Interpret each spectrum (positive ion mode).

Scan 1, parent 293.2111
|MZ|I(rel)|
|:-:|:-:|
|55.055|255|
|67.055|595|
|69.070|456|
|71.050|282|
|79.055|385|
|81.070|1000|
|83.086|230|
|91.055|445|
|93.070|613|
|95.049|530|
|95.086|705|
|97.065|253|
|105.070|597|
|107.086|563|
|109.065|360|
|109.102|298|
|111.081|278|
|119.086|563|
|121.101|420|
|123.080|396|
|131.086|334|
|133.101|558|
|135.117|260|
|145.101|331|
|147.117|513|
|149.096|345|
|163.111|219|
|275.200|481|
[M+H-H2O]+ of FA 18:3;O2, C18H30O4; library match, given at the level the spectrum supports. Class: fatty acid. Observed at 4.0 min.
Peaks: 55.055 = C4H7+ | 67.055 = C5H7+ | 69.070 = C5H9+ | 71.050 = C4H7O+ | 79.055 = C6H7+ | 81.070 = C6H9+ | 83.086 = C6H11+ | 91.055 = C7H7+ | 93.070 = C7H9+ | 95.049 = C6H7O+ | 95.086 = C7H11+ | 97.065 = C6H9O+ | 105.070 = C8H9+ | 107.086 = C8H11+ | 109.065 = C7H9O+ | 109.102 = C8H13+ | 111.081 = C7H11O+ | 119.086 = C9H11+ | 123.080 = C8H11O+ | 131.086 = C10H11+ | 133.101 = C10H13+ | 135.117 = C10H15+ | 145.101 = C11H13+ | 147.117 = C11H15+ | 149.096 = C10H13O+ | 163.111 = C11H15O+

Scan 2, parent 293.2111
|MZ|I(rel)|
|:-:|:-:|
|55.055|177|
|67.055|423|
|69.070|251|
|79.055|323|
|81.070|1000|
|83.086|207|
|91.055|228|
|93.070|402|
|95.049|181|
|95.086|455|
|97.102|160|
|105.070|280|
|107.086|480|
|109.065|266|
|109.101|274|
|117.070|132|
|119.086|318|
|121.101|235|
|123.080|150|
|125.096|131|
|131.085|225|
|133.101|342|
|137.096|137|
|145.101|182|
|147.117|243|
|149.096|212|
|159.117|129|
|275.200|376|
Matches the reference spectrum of FA 18:3;O2: C18H30O4, ion [M+H-H2O]+. Belongs to fatty acid. Observed at 4.2 min.
Peaks: 55.055 = C4H7+ | 67.055 = C5H7+ | 69.070 = C5H9+ | 79.055 = C6H7+ | 81.070 = C6H9+ | 83.086 = C6H11+ | 91.055 = C7H7+ | 93.070 = C7H9+ | 95.049 = C6H7O+ | 95.086 = C7H11+ | 97.102 = C7H13+ | 105.070 = C8H9+ | 107.086 = C8H11+ | 109.065 = C7H9O+ | 109.101 = C8H13+ | 117.070 = C9H9+ | 119.086 = C9H11+ | 123.080 = C8H11O+ | 125.096 = C8H13O+ | 131.085 = C10H11+ | 133.101 = C10H13+ | 137.096 = C9H13O+ | 145.101 = C11H13+ | 147.117 = C11H15+ | 149.096 = C10H13O+ | 159.117 = C12H15+ | 275.200 = C18H27O2+

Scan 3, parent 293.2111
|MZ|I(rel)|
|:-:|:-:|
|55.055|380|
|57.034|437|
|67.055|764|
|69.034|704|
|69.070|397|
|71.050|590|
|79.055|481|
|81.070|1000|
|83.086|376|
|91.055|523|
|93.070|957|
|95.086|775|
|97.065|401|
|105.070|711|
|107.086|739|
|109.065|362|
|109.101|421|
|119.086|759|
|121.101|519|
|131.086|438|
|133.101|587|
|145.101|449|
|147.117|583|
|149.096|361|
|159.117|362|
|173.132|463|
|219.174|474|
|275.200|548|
FA 18:3;O2, C18H30O4, [M+H-H2O]+ (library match). Class: fatty acid. Observed at 4.4 min.
Peaks: 55.055 = C4H7+ | 57.034 = C3H5O+ | 67.055 = C5H7+ | 69.034 = C4H5O+ | 69.070 = C5H9+ | 71.050 = C4H7O+ | 79.055 = C6H7+ | 81.070 = C6H9+ | 83.086 = C6H11+ | 91.055 = C7H7+ | 93.070 = C7H9+ | 95.086 = C7H11+ | 97.065 = C6H9O+ | 105.070 = C8H9+ | 107.086 = C8H11+ | 109.065 = C7H9O+ | 109.101 = C8H13+ | 119.086 = C9H11+ | 131.086 = C10H11+ | 133.101 = C10H13+ | 145.101 = C11H13+ | 147.117 = C11H15+ | 149.096 = C10H13O+ | 159.117 = C12H15+ | 275.200 = C18H27O2+

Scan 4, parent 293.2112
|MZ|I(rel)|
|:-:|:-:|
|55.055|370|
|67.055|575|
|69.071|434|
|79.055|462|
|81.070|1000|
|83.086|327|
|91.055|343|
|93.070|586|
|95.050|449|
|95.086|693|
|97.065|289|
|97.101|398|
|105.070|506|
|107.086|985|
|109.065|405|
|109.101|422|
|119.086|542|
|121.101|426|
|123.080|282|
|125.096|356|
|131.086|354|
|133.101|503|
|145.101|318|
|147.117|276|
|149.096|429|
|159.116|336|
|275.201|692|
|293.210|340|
C18H30O4, seen as [M+H-H2O]+: FA 18:3;O2. Belongs to fatty acid. Observed at 3.9 min.
Peaks: 55.055 = C4H7+ | 67.055 = C5H7+ | 69.071 = C5H9+ | 79.055 = C6H7+ | 81.070 = C6H9+ | 83.086 = C6H11+ | 91.055 = C7H7+ | 93.070 = C7H9+ | 95.050 = C6H7O+ | 95.086 = C7H11+ | 97.065 = C6H9O+ | 97.101 = C7H13+ | 105.070 = C8H9+ | 107.086 = C8H11+ | 109.065 = C7H9O+ | 109.101 = C8H13+ | 119.086 = C9H11+ | 123.080 = C8H11O+ | 125.096 = C8H13O+ | 131.086 = C10H11+ | 133.101 = C10H13+ | 145.101 = C11H13+ | 147.117 = C11H15+ | 149.096 = C10H13O+ | 159.116 = C12H15+ | 275.201 = C18H27O2+ | 293.210 = C18H29O3+ precursor

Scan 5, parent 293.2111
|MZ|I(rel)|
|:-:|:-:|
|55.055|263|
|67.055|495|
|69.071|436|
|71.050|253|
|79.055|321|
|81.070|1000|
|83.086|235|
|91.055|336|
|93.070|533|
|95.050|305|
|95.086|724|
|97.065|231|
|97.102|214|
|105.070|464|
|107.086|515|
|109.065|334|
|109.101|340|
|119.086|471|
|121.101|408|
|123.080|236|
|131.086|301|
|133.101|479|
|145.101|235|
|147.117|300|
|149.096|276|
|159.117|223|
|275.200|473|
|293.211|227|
Lipid FA 18:3;O2 (C18H30O4, [M+H-H2O]+), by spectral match. (fatty acid). Observed at 4.2 min.
Peaks: 55.055 = C4H7+ | 67.055 = C5H7+ | 69.071 = C5H9+ | 71.050 = C4H7O+ | 79.055 = C6H7+ | 81.070 = C6H9+ | 83.086 = C6H11+ | 91.055 = C7H7+ | 93.070 = C7H9+ | 95.050 = C6H7O+ | 95.086 = C7H11+ | 97.065 = C6H9O+ | 97.102 = C7H13+ | 105.070 = C8H9+ | 107.086 = C8H11+ | 109.065 = C7H9O+ | 109.101 = C8H13+ | 119.086 = C9H11+ | 123.080 = C8H11O+ | 131.086 = C10H11+ | 133.101 = C10H13+ | 145.101 = C11H13+ | 147.117 = C11H15+ | 149.096 = C10H13O+ | 159.117 = C12H15+ | 275.200 = C18H27O2+ | 293.211 = C18H29O3+ precursor

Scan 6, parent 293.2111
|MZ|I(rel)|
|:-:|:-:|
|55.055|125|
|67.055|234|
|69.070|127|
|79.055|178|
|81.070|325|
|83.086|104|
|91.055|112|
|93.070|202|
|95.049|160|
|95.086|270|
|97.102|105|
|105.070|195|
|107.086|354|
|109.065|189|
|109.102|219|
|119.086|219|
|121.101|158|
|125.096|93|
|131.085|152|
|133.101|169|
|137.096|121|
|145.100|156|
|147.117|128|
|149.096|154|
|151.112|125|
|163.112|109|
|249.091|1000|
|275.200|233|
Formula only (level 4): ion C18H29O3+; adduct uncertain. Observed at 4.6 min.
Peaks: 55.055 = C4H7+ | 67.055 = C5H7+ | 69.070 = C5H9+ | 79.055 = C6H7+ | 81.070 = C6H9+ | 83.086 = C6H11+ | 91.055 = C7H7+ | 93.070 = C7H9+ | 95.049 = C6H7O+ | 95.086 = C7H11+ | 97.102 = C7H13+ | 105.070 = C8H9+ | 107.086 = C8H11+ | 109.065 = C7H9O+ | 109.102 = C8H13+ | 119.086 = C9H11+ | 125.096 = C8H13O+ | 131.085 = C10H11+ | 133.101 = C10H13+ | 137.096 = C9H13O+ | 147.117 = C11H15+ | 149.096 = C10H13O+ | 151.112 = C10H15O+ | 163.112 = C11H15O+ | 275.200 = C18H27O2+

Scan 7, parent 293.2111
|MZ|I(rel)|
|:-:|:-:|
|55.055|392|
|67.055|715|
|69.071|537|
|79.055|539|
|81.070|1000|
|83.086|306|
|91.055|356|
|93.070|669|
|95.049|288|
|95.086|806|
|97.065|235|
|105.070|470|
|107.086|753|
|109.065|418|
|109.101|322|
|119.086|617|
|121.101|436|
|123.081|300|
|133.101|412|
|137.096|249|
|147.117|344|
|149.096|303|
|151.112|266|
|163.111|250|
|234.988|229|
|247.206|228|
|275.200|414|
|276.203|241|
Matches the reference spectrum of FA 18:3;O2: C18H30O4, ion [M+H-H2O]+. Compound class: fatty acid. Observed at 3.9 min.
Peaks: 55.055 = C4H7+ | 67.055 = C5H7+ | 69.071 = C5H9+ | 79.055 = C6H7+ | 81.070 = C6H9+ | 83.086 = C6H11+ | 91.055 = C7H7+ | 93.070 = C7H9+ | 95.049 = C6H7O+ | 95.086 = C7H11+ | 97.065 = C6H9O+ | 105.070 = C8H9+ | 107.086 = C8H11+ | 109.065 = C7H9O+ | 109.101 = C8H13+ | 119.086 = C9H11+ | 123.081 = C8H11O+ | 133.101 = C10H13+ | 137.096 = C9H13O+ | 147.117 = C11H15+ | 149.096 = C10H13O+ | 151.112 = C10H15O+ | 163.111 = C11H15O+ | 247.206 = C17H27O+

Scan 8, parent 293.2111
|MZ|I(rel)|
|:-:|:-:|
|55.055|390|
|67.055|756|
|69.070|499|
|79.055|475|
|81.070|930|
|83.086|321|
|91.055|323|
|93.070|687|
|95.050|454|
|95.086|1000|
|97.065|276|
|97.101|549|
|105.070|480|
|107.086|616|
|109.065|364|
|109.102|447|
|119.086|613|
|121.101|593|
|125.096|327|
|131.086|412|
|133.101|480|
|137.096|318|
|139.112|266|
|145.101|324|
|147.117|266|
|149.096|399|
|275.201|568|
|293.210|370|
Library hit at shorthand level: FA 18:3;O2 | C18H30O4 | [M+H-H2O]+. Only the carbons, unsaturation and extra oxygens of the chain are known. Class: fatty acid. Observed at 4.3 min.
Peaks: 55.055 = C4H7+ | 67.055 = C5H7+ | 69.070 = C5H9+ | 79.055 = C6H7+ | 81.070 = C6H9+ | 83.086 = C6H11+ | 91.055 = C7H7+ | 93.070 = C7H9+ | 95.050 = C6H7O+ | 95.086 = C7H11+ | 97.065 = C6H9O+ | 97.101 = C7H13+ | 105.070 = C8H9+ | 107.086 = C8H11+ | 109.065 = C7H9O+ | 109.102 = C8H13+ | 119.086 = C9H11+ | 125.096 = C8H13O+ | 131.086 = C10H11+ | 133.101 = C10H13+ | 137.096 = C9H13O+ | 145.101 = C11H13+ | 147.117 = C11H15+ | 149.096 = C10H13O+ | 275.201 = C18H27O2+ | 293.210 = C18H29O3+ precursor

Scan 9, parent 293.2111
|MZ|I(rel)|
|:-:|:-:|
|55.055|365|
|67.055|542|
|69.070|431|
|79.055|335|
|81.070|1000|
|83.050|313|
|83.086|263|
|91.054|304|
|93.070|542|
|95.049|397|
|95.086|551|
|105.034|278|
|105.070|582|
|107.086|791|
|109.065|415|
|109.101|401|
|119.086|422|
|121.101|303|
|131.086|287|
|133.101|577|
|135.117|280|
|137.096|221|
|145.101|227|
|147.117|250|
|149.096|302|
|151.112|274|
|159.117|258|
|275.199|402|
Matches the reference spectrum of FA 18:3;O2: C18H30O4, ion [M+H-H2O]+. Belongs to fatty acid. Observed at 4.4 min.
Peaks: 55.055 = C4H7+ | 67.055 = C5H7+ | 69.070 = C5H9+ | 79.055 = C6H7+ | 81.070 = C6H9+ | 83.050 = C5H7O+ | 83.086 = C6H11+ | 91.054 = C7H7+ | 93.070 = C7H9+ | 95.049 = C6H7O+ | 95.086 = C7H11+ | 105.070 = C8H9+ | 107.086 = C8H11+ | 109.065 = C7H9O+ | 109.101 = C8H13+ | 119.086 = C9H11+ | 131.086 = C10H11+ | 133.101 = C10H13+ | 135.117 = C10H15+ | 137.096 = C9H13O+ | 145.101 = C11H13+ | 147.117 = C11H15+ | 149.096 = C10H13O+ | 151.112 = C10H15O+ | 159.117 = C12H15+

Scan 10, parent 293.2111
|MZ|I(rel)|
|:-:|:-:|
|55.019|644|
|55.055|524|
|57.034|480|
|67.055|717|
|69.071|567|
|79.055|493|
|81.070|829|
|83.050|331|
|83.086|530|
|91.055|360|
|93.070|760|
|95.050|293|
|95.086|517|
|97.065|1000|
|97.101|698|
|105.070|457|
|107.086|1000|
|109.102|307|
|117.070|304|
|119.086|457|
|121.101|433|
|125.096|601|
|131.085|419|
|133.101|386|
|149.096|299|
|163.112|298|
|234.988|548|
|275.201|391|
[M+H-H2O]+ of FA 18:3;O2, C18H30O4; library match, given at the level the spectrum supports. Class: fatty acid. Observed at 3.8 min.
Peaks: 55.019 = C3H3O+ | 55.055 = C4H7+ | 57.034 = C3H5O+ | 67.055 = C5H7+ | 69.071 = C5H9+ | 79.055 = C6H7+ | 81.070 = C6H9+ | 83.050 = C5H7O+ | 83.086 = C6H11+ | 91.055 = C7H7+ | 93.070 = C7H9+ | 95.050 = C6H7O+ | 95.086 = C7H11+ | 97.065 = C6H9O+ | 97.101 = C7H13+ | 105.070 = C8H9+ | 107.086 = C8H11+ | 109.102 = C8H13+ | 117.070 = C9H9+ | 119.086 = C9H11+ | 125.096 = C8H13O+ | 131.085 = C10H11+ | 133.101 = C10H13+ | 149.096 = C10H13O+ | 163.112 = C11H15O+ | 275.201 = C18H27O2+

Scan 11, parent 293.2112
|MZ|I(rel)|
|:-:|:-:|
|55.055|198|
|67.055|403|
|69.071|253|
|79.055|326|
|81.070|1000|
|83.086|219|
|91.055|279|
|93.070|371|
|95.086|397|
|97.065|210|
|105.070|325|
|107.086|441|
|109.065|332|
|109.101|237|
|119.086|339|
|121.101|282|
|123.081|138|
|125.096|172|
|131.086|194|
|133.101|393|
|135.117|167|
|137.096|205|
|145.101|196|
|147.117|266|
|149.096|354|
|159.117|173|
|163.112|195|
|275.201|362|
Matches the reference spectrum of FA 18:3;O2: C18H30O4, ion [M+H-H2O]+. Compound class: fatty acid. Observed at 4.3 min.
Peaks: 55.055 = C4H7+ | 67.055 = C5H7+ | 69.071 = C5H9+ | 79.055 = C6H7+ | 81.070 = C6H9+ | 83.086 = C6H11+ | 91.055 = C7H7+ | 93.070 = C7H9+ | 95.086 = C7H11+ | 97.065 = C6H9O+ | 105.070 = C8H9+ | 107.086 = C8H11+ | 109.065 = C7H9O+ | 109.101 = C8H13+ | 119.086 = C9H11+ | 123.081 = C8H11O+ | 125.096 = C8H13O+ | 131.086 = C10H11+ | 133.101 = C10H13+ | 135.117 = C10H15+ | 137.096 = C9H13O+ | 145.101 = C11H13+ | 147.117 = C11H15+ | 149.096 = C10H13O+ | 159.117 = C12H15+ | 163.112 = C11H15O+ | 275.201 = C18H27O2+

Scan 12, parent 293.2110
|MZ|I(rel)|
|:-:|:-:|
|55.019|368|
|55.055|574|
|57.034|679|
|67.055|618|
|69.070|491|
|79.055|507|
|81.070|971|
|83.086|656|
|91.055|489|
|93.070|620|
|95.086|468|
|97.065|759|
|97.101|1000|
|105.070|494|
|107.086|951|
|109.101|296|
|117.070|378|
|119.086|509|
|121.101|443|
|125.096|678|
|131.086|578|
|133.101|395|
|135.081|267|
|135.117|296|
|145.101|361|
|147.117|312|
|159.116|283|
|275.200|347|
FA 18:3;O2, C18H30O4, [M+H-H2O]+ (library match). Compound class: fatty acid. Observed at 3.7 min.
Peaks: 55.019 = C3H3O+ | 55.055 = C4H7+ | 57.034 = C3H5O+ | 67.055 = C5H7+ | 69.070 = C5H9+ | 79.055 = C6H7+ | 81.070 = C6H9+ | 83.086 = C6H11+ | 91.055 = C7H7+ | 93.070 = C7H9+ | 95.086 = C7H11+ | 97.065 = C6H9O+ | 97.101 = C7H13+ | 105.070 = C8H9+ | 107.086 = C8H11+ | 109.101 = C8H13+ | 117.070 = C9H9+ | 119.086 = C9H11+ | 125.096 = C8H13O+ | 131.086 = C10H11+ | 133.101 = C10H13+ | 135.081 = C9H11O+ | 135.117 = C10H15+ | 145.101 = C11H13+ | 147.117 = C11H15+ | 159.116 = C12H15+ | 275.200 = C18H27O2+

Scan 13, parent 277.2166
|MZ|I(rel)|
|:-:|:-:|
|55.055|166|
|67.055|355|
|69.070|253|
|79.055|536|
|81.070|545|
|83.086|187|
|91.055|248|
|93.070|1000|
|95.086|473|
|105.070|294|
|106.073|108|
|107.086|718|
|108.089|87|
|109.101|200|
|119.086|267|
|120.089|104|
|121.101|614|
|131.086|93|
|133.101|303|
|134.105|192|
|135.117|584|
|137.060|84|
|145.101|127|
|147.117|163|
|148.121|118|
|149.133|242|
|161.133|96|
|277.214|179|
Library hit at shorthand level: FA 18:3;O | C18H30O3 | [M+H-H2O]+. (fatty acid). Observed at 4.3 min.
Peaks: 55.055 = C4H7+ | 67.055 = C5H7+ | 69.070 = C5H9+ | 79.055 = C6H7+ | 81.070 = C6H9+ | 83.086 = C6H11+ | 91.055 = C7H7+ | 93.070 = C7H9+ | 95.086 = C7H11+ | 105.070 = C8H9+ | 107.086 = C8H11+ | 109.101 = C8H13+ | 119.086 = C9H11+ | 131.086 = C10H11+ | 133.101 = C10H13+ | 135.117 = C10H15+ | 145.101 = C11H13+ | 147.117 = C11H15+ | 149.133 = C11H17+ | 161.133 = C12H17+ | 277.214 = C18H29O2+ precursor

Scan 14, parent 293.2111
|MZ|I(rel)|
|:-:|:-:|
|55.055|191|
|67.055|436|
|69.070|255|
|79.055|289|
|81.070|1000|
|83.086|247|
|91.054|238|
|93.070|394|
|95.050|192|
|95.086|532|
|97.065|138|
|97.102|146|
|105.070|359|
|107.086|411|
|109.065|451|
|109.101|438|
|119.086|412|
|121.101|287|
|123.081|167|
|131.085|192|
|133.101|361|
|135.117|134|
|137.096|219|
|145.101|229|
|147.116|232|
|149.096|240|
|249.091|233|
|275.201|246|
Lipid FA 18:3;O2 (C18H30O4, [M+H-H2O]+), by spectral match. (fatty acid). Observed at 4.6 min.
Peaks: 55.055 = C4H7+ | 67.055 = C5H7+ | 69.070 = C5H9+ | 79.055 = C6H7+ | 81.070 = C6H9+ | 83.086 = C6H11+ | 91.054 = C7H7+ | 93.070 = C7H9+ | 95.050 = C6H7O+ | 95.086 = C7H11+ | 97.065 = C6H9O+ | 97.102 = C7H13+ | 105.070 = C8H9+ | 107.086 = C8H11+ | 109.065 = C7H9O+ | 109.101 = C8H13+ | 119.086 = C9H11+ | 123.081 = C8H11O+ | 131.085 = C10H11+ | 133.101 = C10H13+ | 135.117 = C10H15+ | 137.096 = C9H13O+ | 145.101 = C11H13+ | 147.116 = C11H15+ | 149.096 = C10H13O+ | 275.201 = C18H27O2+

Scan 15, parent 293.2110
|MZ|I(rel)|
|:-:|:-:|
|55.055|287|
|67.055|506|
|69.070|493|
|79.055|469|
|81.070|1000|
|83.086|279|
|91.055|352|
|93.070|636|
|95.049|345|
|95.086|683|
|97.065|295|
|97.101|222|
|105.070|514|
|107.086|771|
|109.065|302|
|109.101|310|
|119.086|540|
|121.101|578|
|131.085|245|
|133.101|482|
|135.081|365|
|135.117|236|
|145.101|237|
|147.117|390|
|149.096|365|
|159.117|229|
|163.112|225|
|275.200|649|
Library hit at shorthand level: FA 18:2;O3 | C18H32O5 | [M+H-2H2O]+. (fatty acid). Observed at 3.9 min.
Peaks: 55.055 = C4H7+ | 67.055 = C5H7+ | 69.070 = C5H9+ | 79.055 = C6H7+ | 81.070 = C6H9+ | 83.086 = C6H11+ | 91.055 = C7H7+ | 93.070 = C7H9+ | 95.049 = C6H7O+ | 95.086 = C7H11+ | 97.065 = C6H9O+ | 97.101 = C7H13+ | 105.070 = C8H9+ | 107.086 = C8H11+ | 109.065 = C7H9O+ | 109.101 = C8H13+ | 119.086 = C9H11+ | 131.085 = C10H11+ | 133.101 = C10H13+ | 135.081 = C9H11O+ | 135.117 = C10H15+ | 145.101 = C11H13+ | 147.117 = C11H15+ | 149.096 = C10H13O+ | 159.117 = C12H15+ | 163.112 = C11H15O+

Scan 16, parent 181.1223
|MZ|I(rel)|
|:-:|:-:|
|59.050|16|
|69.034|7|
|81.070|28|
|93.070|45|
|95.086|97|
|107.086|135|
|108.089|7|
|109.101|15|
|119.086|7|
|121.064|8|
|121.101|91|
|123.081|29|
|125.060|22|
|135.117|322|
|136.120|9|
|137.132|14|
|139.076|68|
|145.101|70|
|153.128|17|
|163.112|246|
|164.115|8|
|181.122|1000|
[M+H]+, C11H16O2, CC1(C)CCCC2(C)OC(=O)C=C12, Dihydroactinidiolide [level 2]. Class: Benzofurans. Observed at 3.7 min.
Peaks: 59.050 = C3H7O+ | 69.034 = C4H5O+ | 81.070 = C6H9+ | 93.070 = C7H9+ | 95.086 = C7H11+ | 107.086 = C8H11+ | 109.101 = C8H13+ | 119.086 = C9H11+ | 121.064 = C8H9O+ | 123.081 = C8H11O+ | 125.060 = C7H9O2+ | 135.117 = C10H15+ | 137.132 = C10H17+ | 139.076 = C8H11O2+ | 145.101 = C11H13+ | 153.128 = C10H17O+ | 163.112 = C11H15O+ | 181.122 = C11H17O2+ precursor

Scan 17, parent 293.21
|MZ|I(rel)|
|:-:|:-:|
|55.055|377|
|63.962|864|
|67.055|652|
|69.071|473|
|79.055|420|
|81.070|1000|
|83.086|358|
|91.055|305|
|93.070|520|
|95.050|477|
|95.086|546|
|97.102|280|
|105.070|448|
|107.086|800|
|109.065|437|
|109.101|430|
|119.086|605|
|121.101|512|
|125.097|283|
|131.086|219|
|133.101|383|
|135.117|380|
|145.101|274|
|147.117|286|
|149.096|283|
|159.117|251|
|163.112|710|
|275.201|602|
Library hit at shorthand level: FA 18:3;O2 | C18H30O4 | [M+H-H2O]+. Class: fatty acid. Observed at 3.7 min.
Peaks: 55.055 = C4H7+ | 67.055 = C5H7+ | 69.071 = C5H9+ | 79.055 = C6H7+ | 81.070 = C6H9+ | 83.086 = C6H11+ | 91.055 = C7H7+ | 93.070 = C7H9+ | 95.050 = C6H7O+ | 95.086 = C7H11+ | 97.102 = C7H13+ | 105.070 = C8H9+ | 107.086 = C8H11+ | 109.065 = C7H9O+ | 109.101 = C8H13+ | 119.086 = C9H11+ | 125.097 = C8H13O+ | 131.086 = C10H11+ | 133.101 = C10H13+ | 135.117 = C10H15+ | 145.101 = C11H13+ | 147.117 = C11H15+ | 149.096 = C10H13O+ | 159.117 = C12H15+ | 163.112 = C11H15O+ | 275.201 = C18H27O2+

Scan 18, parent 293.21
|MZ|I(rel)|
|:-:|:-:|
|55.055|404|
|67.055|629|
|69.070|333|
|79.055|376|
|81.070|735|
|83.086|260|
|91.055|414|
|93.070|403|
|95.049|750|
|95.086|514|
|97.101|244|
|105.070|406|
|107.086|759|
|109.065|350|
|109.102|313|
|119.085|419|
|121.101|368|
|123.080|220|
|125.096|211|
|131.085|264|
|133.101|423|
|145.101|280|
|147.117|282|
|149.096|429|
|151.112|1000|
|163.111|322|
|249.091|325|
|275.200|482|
[M+H-H2O]+ of FA 18:3;O2, C18H30O4; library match, given at the level the spectrum supports. (fatty acid). Observed at 4.6 min.
Peaks: 55.055 = C4H7+ | 67.055 = C5H7+ | 69.070 = C5H9+ | 79.055 = C6H7+ | 81.070 = C6H9+ | 83.086 = C6H11+ | 91.055 = C7H7+ | 93.070 = C7H9+ | 95.049 = C6H7O+ | 95.086 = C7H11+ | 97.101 = C7H13+ | 105.070 = C8H9+ | 107.086 = C8H11+ | 109.065 = C7H9O+ | 109.102 = C8H13+ | 119.085 = C9H11+ | 123.080 = C8H11O+ | 125.096 = C8H13O+ | 131.085 = C10H11+ | 133.101 = C10H13+ | 145.101 = C11H13+ | 147.117 = C11H15+ | 149.096 = C10H13O+ | 151.112 = C10H15O+ | 163.111 = C11H15O+

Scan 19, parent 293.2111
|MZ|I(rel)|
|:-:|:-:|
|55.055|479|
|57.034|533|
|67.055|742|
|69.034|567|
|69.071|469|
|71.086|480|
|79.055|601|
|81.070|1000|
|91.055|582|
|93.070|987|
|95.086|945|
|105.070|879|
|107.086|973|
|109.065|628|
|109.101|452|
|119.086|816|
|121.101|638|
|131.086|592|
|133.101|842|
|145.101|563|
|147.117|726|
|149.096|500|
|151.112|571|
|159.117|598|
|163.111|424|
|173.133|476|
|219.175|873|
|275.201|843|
C18H30O4, seen as [M+H-H2O]+: FA 18:3;O2. Compound class: fatty acid. Observed at 4.5 min.
Peaks: 55.055 = C4H7+ | 57.034 = C3H5O+ | 67.055 = C5H7+ | 69.034 = C4H5O+ | 69.071 = C5H9+ | 79.055 = C6H7+ | 81.070 = C6H9+ | 91.055 = C7H7+ | 93.070 = C7H9+ | 95.086 = C7H11+ | 105.070 = C8H9+ | 107.086 = C8H11+ | 109.065 = C7H9O+ | 109.101 = C8H13+ | 119.086 = C9H11+ | 131.086 = C10H11+ | 133.101 = C10H13+ | 145.101 = C11H13+ | 147.117 = C11H15+ | 149.096 = C10H13O+ | 151.112 = C10H15O+ | 159.117 = C12H15+ | 163.111 = C11H15O+ | 275.201 = C18H27O2+

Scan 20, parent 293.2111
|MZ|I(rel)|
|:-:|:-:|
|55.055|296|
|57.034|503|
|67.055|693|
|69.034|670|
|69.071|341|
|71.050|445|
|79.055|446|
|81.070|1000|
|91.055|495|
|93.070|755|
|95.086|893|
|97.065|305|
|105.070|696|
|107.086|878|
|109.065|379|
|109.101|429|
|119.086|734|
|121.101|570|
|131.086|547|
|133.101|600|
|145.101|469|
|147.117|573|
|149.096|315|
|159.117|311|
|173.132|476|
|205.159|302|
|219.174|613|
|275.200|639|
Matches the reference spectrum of FA 18:2;O3: C18H32O5, ion [M+H-2H2O]+. (fatty acid). Observed at 4.4 min.
Peaks: 55.055 = C4H7+ | 67.055 = C5H7+ | 69.071 = C5H9+ | 79.055 = C6H7+ | 81.070 = C6H9+ | 91.055 = C7H7+ | 93.070 = C7H9+ | 95.086 = C7H11+ | 97.065 = C6H9O+ | 105.070 = C8H9+ | 107.086 = C8H11+ | 109.065 = C7H9O+ | 109.101 = C8H13+ | 119.086 = C9H11+ | 131.086 = C10H11+ | 133.101 = C10H13+ | 145.101 = C11H13+ | 147.117 = C11H15+ | 149.096 = C10H13O+ | 159.117 = C12H15+ | 173.132 = C13H17+

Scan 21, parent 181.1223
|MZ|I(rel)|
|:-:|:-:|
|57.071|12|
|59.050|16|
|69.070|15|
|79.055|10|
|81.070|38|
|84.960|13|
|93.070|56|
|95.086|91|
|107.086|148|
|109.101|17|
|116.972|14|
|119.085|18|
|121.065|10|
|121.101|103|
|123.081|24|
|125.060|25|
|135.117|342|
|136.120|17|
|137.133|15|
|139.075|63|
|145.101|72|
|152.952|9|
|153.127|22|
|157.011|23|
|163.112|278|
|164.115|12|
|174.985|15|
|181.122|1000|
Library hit: Dihydroactinidiolide; C11H16O2; [M+H]+; C12=CC(=O)OC1(C)CCCC2(C)C. Class: Organoheterocyclic compounds > Benzofurans. Observed at 3.7 min.
Peaks: 57.071 = C4H9+ | 59.050 = C3H7O+ | 69.070 = C5H9+ | 79.055 = C6H7+ | 81.070 = C6H9+ | 93.070 = C7H9+ | 95.086 = C7H11+ | 107.086 = C8H11+ | 109.101 = C8H13+ | 119.085 = C9H11+ | 121.065 = C8H9O+ | 123.081 = C8H11O+ | 125.060 = C7H9O2+ | 135.117 = C10H15+ | 137.133 = C10H17+ | 139.075 = C8H11O2+ | 145.101 = C11H13+ | 153.127 = C10H17O+ | 163.112 = C11H15O+ | 181.122 = C11H17O2+ precursor

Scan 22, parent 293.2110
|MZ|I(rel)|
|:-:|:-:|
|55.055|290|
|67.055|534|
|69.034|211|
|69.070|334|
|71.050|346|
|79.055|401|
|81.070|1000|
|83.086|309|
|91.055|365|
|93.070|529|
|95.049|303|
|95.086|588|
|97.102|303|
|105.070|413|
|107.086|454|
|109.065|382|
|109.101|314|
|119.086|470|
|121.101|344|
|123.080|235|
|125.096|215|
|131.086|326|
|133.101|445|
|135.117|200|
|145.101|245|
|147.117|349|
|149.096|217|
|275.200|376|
[M+H-H2O]+ of FA 18:3;O2, C18H30O4; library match, given at the level the spectrum supports. (fatty acid). Observed at 4.2 min.
Peaks: 55.055 = C4H7+ | 67.055 = C5H7+ | 69.034 = C4H5O+ | 69.070 = C5H9+ | 71.050 = C4H7O+ | 79.055 = C6H7+ | 81.070 = C6H9+ | 83.086 = C6H11+ | 91.055 = C7H7+ | 93.070 = C7H9+ | 95.049 = C6H7O+ | 95.086 = C7H11+ | 97.102 = C7H13+ | 105.070 = C8H9+ | 107.086 = C8H11+ | 109.065 = C7H9O+ | 109.101 = C8H13+ | 119.086 = C9H11+ | 123.080 = C8H11O+ | 125.096 = C8H13O+ | 131.086 = C10H11+ | 133.101 = C10H13+ | 135.117 = C10H15+ | 145.101 = C11H13+ | 147.117 = C11H15+ | 149.096 = C10H13O+ | 275.200 = C18H27O2+

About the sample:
Species: Euphorbiaceae
Instrument: Q-Exactive Plus
Preparation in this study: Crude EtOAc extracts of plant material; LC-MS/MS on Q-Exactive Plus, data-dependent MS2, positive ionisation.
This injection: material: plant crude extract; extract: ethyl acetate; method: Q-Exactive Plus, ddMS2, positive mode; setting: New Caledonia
Study: New Caledonian Euphorbiaceae part2
